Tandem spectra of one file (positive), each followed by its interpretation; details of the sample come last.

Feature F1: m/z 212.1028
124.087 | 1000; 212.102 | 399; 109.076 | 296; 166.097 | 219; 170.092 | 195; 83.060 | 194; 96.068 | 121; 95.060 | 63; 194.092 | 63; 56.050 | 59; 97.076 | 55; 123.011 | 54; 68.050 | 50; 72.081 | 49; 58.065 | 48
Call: C9H13N3O3, [M+H]+: N-Acetyl-3-methylhistidine or an isomer (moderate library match). CC(=O)NC(Cc1cncn1C)C(=O)O. tR 294 s.
Peaks:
  m/z 83.060 C4H7N2+
  m/z 95.060 C5H7N2+
  m/z 97.076 C5H9N2+
  m/z 109.076 C6H9N2+
  m/z 124.087 C6H10N3+
  m/z 166.097 C8H12N3O+
  m/z 170.092 C7H12N3O2+
  m/z 194.092 C9H12N3O2+
  m/z 212.102 C9H14N3O3+ (precursor)

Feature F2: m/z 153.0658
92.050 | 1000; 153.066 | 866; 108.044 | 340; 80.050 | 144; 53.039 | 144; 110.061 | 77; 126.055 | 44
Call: [M+H]+ of C7H8N2O2; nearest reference Cn1ccc(=O)c(C(=N)O)c1, or a close isomer. tR 331 s.
Peaks:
  m/z 53.039 C4H5+
  m/z 80.050 C5H6N+
  m/z 92.050 C6H6N+
  m/z 108.044 C6H6NO+
  m/z 153.066 C7H9N2O2+ (precursor)

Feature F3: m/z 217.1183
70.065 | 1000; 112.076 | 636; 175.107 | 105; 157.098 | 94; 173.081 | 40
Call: Putatively 2,5-Bis(acetylamino)pentanoic acid (C9H16N2O4, [M+H]+): CC(=O)NCCCC(NC(C)=O)C(=O)O Regioisomers cannot be ruled out by MS2. tR 283 s.
Peaks:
  m/z 70.065 C4H8N+
  m/z 112.076 C6H10NO+
  m/z 157.098 C7H13N2O2+
  m/z 175.107 C7H15N2O3+

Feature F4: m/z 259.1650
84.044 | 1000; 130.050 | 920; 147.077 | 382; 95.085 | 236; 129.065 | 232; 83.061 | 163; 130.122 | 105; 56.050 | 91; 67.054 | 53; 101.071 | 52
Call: C12H22N2O4, seen as [M+H]+. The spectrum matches Gln-C7:0, CCCCCCC(=O)NC(CCC(N)=O)C(=O)O (MSI level 2). Stereochemistry is not determined. tR 248 s.
Peaks:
  m/z 56.050 C3H6N+
  m/z 83.061 C4H7N2+
  m/z 84.044 C4H6NO+
  m/z 95.085 C7H11+
  m/z 101.071 C4H9N2O+
  m/z 129.065 C5H9N2O2+
  m/z 130.050 C5H8NO3+ (piece *C(CCC(N)=O)C(=O)O)
  m/z 130.122 C7H16NO+ (piece *NC(=O)CCCCCC)
  m/z 147.077 C5H11N2O3+ (piece *NC(CCC(N)=O)C(=O)O)

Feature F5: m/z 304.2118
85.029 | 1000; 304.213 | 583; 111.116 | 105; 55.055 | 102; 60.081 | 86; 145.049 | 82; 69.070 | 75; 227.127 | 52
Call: [M+H]+ of CAR 8:0;O, C15H29NO5 (rule-based lipid annotation). tR 434 s.
Peaks:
  m/z 55.055 C4H7+
  m/z 60.081 C3H10N+
  m/z 69.070 C5H9+
  m/z 85.029 C4H5O2+
  m/z 111.116 C8H15+
  m/z 145.049 C6H9O4+
  m/z 227.127 C12H19O4+
  m/z 304.213 C15H30NO5+ (precursor)

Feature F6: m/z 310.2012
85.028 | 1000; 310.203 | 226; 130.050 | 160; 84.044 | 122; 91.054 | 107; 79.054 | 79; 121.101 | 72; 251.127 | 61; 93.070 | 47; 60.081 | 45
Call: acylcarnitine; CAR 10:3; C17H27NO4; [M+H]+. Double-bond position and branching are not determined. tR 257 s.
Peaks:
  m/z 60.081 C3H10N+
  m/z 79.054 C6H7+
  m/z 84.044 C4H6NO+
  m/z 85.028 C4H5O2+
  m/z 91.054 C7H7+
  m/z 93.070 C7H9+
  m/z 121.101 C9H13+
  m/z 130.050 C5H8NO3+
  m/z 251.127 C14H19O4+
  m/z 310.203 C17H28NO4+ (precursor)

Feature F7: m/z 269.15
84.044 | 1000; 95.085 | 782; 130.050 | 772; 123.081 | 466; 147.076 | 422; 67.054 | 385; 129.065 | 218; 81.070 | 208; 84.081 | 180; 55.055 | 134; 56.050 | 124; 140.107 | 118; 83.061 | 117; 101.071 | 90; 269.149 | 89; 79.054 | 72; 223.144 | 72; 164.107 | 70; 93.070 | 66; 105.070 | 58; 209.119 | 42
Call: [M+H]+ of C13H20N2O4. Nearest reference: FA 8:2 amide of glutamine; the fit is partial. The chain is known only by its carbons and double bonds. tR 256 s.
Peaks:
  m/z 67.054 C5H7+
  m/z 79.054 C6H7+
  m/z 81.070 C6H9+
  m/z 83.061 C4H7N2+
  m/z 84.044 C4H6NO+
  m/z 84.081 C5H10N+
  m/z 93.070 C7H9+
  m/z 95.085 C7H11+
  m/z 101.071 C4H9N2O+
  m/z 105.070 C8H9+
  m/z 123.081 C8H11O+
  m/z 129.065 C5H9N2O2+
  m/z 130.050 C5H8NO3+
  m/z 140.107 C8H14NO+
  m/z 147.076 C5H11N2O3+
  m/z 164.107 C10H14NO+
  m/z 223.144 C12H19N2O2+
  m/z 269.149 C13H21N2O4+ (precursor)

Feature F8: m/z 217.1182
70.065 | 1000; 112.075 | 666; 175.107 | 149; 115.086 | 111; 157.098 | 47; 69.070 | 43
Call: 2,5-Bis(acetylamino)pentanoic acid, C9H16N2O4, [M+H]+, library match (level 2). SMILES CC(=O)NCCCC(NC(C)=O)C(=O)O No standard was run, so an isomer is possible. tR 364 s.
Peaks:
  m/z 70.065 C4H8N+
  m/z 112.075 C6H10NO+
  m/z 115.086 C5H11N2O+
  m/z 157.098 C7H13N2O2+
  m/z 175.107 C7H15N2O3+

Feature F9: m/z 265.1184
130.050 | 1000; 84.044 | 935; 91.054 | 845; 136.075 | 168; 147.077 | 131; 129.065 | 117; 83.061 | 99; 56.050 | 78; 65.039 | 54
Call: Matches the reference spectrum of Phenylacetylglutamine. Formula C13H16N2O4, ion [M+H]+, structure NC(=O)CCC(NC(=O)Cc1ccccc1)C(=O)O. Isomers are not excluded. tR 338 s.
Peaks:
  m/z 56.050 C3H6N+
  m/z 83.061 C4H7N2+
  m/z 84.044 C4H6NO+
  m/z 91.054 C7H7+ benzyl/tropylium
  m/z 129.065 C5H9N2O2+
  m/z 130.050 C5H8NO3+ (piece *C(CCC(N)=O)C(=O)O)
  m/z 136.075 C8H10NO+ (piece *NC(=O)Cc1ccccc1)
  m/z 147.077 C5H11N2O3+ (piece *NC(CCC(N)=O)C(=O)O)

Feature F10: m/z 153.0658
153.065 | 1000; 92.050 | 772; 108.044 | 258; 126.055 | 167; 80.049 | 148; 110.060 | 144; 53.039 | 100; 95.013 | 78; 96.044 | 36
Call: Level 3: C7H8N2O2 | [M+H]+ | c1(C(=N)O)cn(C)ccc1=O or isomer. tR 379 s.
Peaks:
  m/z 53.039 C4H5+
  m/z 80.049 C5H6N+
  m/z 92.050 C6H6N+
  m/z 95.013 C5H3O2+
  m/z 108.044 C6H6NO+
  m/z 153.065 C7H9N2O2+ (precursor)

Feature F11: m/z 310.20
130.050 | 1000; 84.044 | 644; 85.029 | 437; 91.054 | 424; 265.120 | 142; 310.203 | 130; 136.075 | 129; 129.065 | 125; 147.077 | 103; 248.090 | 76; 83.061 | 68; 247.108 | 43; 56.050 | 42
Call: acylcarnitine; CAR 10:3; C17H27NO4; [M+H]+. Double-bond position and branching are not determined. tR 289 s.
Peaks:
  m/z 56.050 C3H6N+
  m/z 84.044 C4H6NO+
  m/z 85.029 C4H5O2+
  m/z 91.054 C7H7+
  m/z 130.050 C5H8NO3+
  m/z 136.075 C8H10NO+
  m/z 310.203 C17H28NO4+ (precursor)

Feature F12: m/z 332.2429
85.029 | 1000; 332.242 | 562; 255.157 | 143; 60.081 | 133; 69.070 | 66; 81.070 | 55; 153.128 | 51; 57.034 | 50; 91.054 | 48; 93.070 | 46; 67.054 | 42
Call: Level 3: CAR 10:0;O | C17H33NO5 | [M+H]+. tR 261 s.
Peaks:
  m/z 57.034 C3H5O+
  m/z 60.081 C3H10N+
  m/z 67.054 C5H7+
  m/z 69.070 C5H9+
  m/z 81.070 C6H9+
  m/z 85.029 C4H5O2+
  m/z 91.054 C7H7+
  m/z 93.070 C7H9+
  m/z 153.128 C10H17O+
  m/z 332.242 C17H34NO5+ (precursor)

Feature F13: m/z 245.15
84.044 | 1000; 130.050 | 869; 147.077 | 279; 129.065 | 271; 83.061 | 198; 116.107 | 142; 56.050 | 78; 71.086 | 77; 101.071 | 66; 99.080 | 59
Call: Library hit: CCCCCC(=O)NC(CCC(N)=O)C(=O)O; C11H20N2O4; [M+H]+. No standard was run, so an isomer is possible. tR 255 s.
Peaks:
  m/z 71.086 C5H11+ (piece *CCCCC)
  m/z 83.061 C4H7N2+
  m/z 84.044 C4H6NO+
  m/z 99.080 C6H11O+ (piece *C(=O)CCCCC)
  m/z 101.071 C4H9N2O+
  m/z 116.107 C6H14NO+ (piece *NC(=O)CCCCC)
  m/z 129.065 C5H9N2O2+
  m/z 130.050 C5H8NO3+ (piece *C(CCC(N)=O)C(=O)O)
  m/z 147.077 C5H11N2O3+ (piece *NC(CCC(N)=O)C(=O)O)

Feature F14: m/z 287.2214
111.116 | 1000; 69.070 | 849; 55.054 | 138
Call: C16H30O4, seen as [M+H]+. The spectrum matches 2,2,4-Trimethyl-1,3-pentadienol diisobutyrate, CC(C)C(=O)OCC(C)(C)C(OC(=O)C(C)C)C(C)C (MSI level 2). Stereochemistry is not determined. tR 215 s.
Peaks:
  m/z 55.054 C4H7+
  m/z 69.070 C5H9+
  m/z 111.116 C8H15+

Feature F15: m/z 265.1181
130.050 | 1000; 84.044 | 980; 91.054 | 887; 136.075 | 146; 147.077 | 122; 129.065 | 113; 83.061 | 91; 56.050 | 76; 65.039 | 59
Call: Phenylacetylglutamine, C13H16N2O4, [M+H]+, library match (level 2). SMILES NC(=O)CCC(NC(=O)Cc1ccccc1)C(=O)O Stereochemistry is not determined. tR 258 s.
Peaks:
  m/z 56.050 C3H6N+
  m/z 83.061 C4H7N2+
  m/z 84.044 C4H6NO+
  m/z 91.054 C7H7+ benzyl/tropylium
  m/z 129.065 C5H9N2O2+
  m/z 130.050 C5H8NO3+ (piece *C(CCC(N)=O)C(=O)O)
  m/z 136.075 C8H10NO+ (piece *NC(=O)Cc1ccccc1)
  m/z 147.077 C5H11N2O3+ (piece *NC(CCC(N)=O)C(=O)O)

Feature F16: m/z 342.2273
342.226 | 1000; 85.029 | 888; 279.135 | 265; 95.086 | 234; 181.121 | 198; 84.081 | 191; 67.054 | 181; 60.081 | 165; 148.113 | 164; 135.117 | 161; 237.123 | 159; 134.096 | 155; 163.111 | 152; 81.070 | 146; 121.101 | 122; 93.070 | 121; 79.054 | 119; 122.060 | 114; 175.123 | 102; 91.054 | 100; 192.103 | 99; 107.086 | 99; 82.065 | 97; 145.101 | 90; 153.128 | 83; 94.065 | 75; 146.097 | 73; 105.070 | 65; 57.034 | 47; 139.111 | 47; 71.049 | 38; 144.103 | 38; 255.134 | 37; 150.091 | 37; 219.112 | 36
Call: acylcarnitine; CAR 11:2;O; C18H31NO5; [M+H]+. Only the carbons, unsaturation and extra oxygens of the chain are known. tR 261 s.
Peaks:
  m/z 57.034 C3H5O+
  m/z 60.081 C3H10N+
  m/z 67.054 C5H7+
  m/z 71.049 C4H7O+
  m/z 79.054 C6H7+
  m/z 81.070 C6H9+
  m/z 82.065 C5H8N+
  m/z 84.081 C5H10N+
  m/z 85.029 C4H5O2+
  m/z 91.054 C7H7+
  m/z 93.070 C7H9+
  m/z 94.065 C6H8N+
  m/z 95.086 C7H11+
  m/z 105.070 C8H9+
  m/z 107.086 C8H11+
  m/z 121.101 C9H13+
  m/z 122.060 C7H8NO+
  m/z 134.096 C9H12N+
  m/z 135.117 C10H15+
  m/z 144.103 C7H14NO2+
  m/z 145.101 C11H13+
  m/z 146.097 C10H12N+
  m/z 150.091 C9H12NO+
  m/z 153.128 C10H17O+
  m/z 163.111 C11H15O+
  m/z 342.226 C18H32NO5+ (precursor)

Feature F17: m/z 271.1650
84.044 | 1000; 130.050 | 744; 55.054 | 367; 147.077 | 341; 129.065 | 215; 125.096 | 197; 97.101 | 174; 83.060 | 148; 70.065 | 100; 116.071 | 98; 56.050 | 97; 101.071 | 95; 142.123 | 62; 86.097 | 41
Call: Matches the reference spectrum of FA 8:1 amide of glutamine: C13H22N2O4, ion [M+H]+. Double-bond position and branching are not determined. tR 256 s.
Peaks:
  m/z 55.054 C4H7+
  m/z 56.050 C3H6N+
  m/z 83.060 C4H7N2+
  m/z 84.044 C4H6NO+
  m/z 97.101 C7H13+
  m/z 101.071 C4H9N2O+
  m/z 125.096 C8H13O+
  m/z 129.065 C5H9N2O2+
  m/z 130.050 C5H8NO3+
  m/z 142.123 C8H16NO+
  m/z 147.077 C5H11N2O3+

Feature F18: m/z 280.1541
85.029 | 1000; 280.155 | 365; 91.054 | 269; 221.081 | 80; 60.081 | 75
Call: [M]+ of Phenylacetyl-carnitine (C15H22NO4); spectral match. C[N+](C)(C)CC(CC(=O)O)OC(=O)Cc1ccccc1 Stereochemistry is not determined. tR 437 s.
Peaks:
  m/z 60.081 C3H10N+ protonated trimethylamine
  m/z 85.029 C4H5O2+ acylcarnitine marker
  m/z 91.054 C7H7+ benzyl/tropylium
  m/z 221.081 C12H13O4+ (piece *CC(CC(=O)O)OC(=O)Cc1ccccc1)
  m/z 280.155 C15H22NO4+ (precursor)

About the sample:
Organism or sample type: Homo sapiens
Mass spectrometer: Q Exactive
Smoking: ExSmoker
Extract: chloroform/methanol/water (1:3:1)
Material: urine
Method: pHILIC, Q Exactive, positive mode MS/MS
Clinical group: resistant hypertension patients
Study: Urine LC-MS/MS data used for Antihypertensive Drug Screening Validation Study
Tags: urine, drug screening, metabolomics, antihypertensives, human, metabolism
